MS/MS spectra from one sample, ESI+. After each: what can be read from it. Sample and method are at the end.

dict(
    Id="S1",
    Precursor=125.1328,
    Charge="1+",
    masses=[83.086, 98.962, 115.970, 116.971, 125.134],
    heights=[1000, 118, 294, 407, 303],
    ann=["C6H11+ (loss of C3H6)", "", "", "", "C9H17+ (precursor)"]
)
Composition C9H17+; not identified further. (p = 0.98). RT 11.4 min.

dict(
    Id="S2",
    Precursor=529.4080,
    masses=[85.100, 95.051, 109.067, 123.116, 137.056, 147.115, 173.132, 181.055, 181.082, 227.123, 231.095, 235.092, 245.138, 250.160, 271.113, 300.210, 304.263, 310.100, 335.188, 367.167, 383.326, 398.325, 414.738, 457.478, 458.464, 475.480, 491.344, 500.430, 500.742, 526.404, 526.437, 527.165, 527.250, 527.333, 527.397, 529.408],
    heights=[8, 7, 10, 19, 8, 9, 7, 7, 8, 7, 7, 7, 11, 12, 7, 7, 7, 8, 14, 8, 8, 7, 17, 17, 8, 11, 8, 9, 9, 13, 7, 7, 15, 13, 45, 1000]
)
Unknown. RT 10.5 min.

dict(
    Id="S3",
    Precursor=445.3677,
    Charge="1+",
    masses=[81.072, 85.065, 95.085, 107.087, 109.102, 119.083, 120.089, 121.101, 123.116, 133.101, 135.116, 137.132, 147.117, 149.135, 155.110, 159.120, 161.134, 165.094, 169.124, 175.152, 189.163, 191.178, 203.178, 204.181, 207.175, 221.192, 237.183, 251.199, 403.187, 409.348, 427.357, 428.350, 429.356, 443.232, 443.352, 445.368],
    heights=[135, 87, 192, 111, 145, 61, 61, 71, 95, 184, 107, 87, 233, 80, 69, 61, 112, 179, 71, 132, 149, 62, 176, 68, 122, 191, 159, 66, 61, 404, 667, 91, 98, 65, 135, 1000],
    ann=["", "C5H9O+", "C7H11+", "", "C8H13+", "", "", "C9H13+", "C9H15+", "C10H13+", "C10H15+", "C10H17+", "C11H15+", "", "", "", "", "", "", "", "C14H21+", "", "", "", "C14H23O+", "", "", "", "", "C29H45O+ (loss of 2 H2O)", "C29H47O2+ (loss of H2O)", "", "", "", "", "C29H49O3+ (precursor)"]
)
Composition C29H49O3+; not identified further. (p = 0.98). RT 10.4 min.

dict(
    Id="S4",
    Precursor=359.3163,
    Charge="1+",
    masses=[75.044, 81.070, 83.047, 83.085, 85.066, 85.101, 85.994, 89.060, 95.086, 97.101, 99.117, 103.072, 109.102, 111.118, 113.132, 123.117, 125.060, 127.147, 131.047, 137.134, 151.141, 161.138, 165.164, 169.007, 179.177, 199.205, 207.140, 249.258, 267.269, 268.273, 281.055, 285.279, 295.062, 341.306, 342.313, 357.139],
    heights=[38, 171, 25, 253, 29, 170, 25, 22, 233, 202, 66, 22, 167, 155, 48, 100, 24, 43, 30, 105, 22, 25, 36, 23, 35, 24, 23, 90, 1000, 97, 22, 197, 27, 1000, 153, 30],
    ann=["C3H7O2+", "C6H9+", "", "C6H11+", "", "C6H13+", "", "", "C7H11+", "C7H13+", "C7H15+", "", "C8H13+", "", "", "C9H15+", "", "", "", "", "", "", "C12H21+", "", "", "", "", "C18H33+", "C18H35O+ (loss of C3H8O3)", "", "", "C18H37O2+ (loss of C3H6O2)", "", "C21H41O3+ (loss of H2O)", "", ""]
)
Level 3: C21H42O4 | [M+H]+ | MG 18:0 or isomer. RT 10.3 min.

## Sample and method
Species: Citrus sinensis
MS platform: maXis 4G
Preparation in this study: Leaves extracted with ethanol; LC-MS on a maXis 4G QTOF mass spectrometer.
Material: leaf
Extract: ethanol
Method: maXis 4G LC-MS
Dataset: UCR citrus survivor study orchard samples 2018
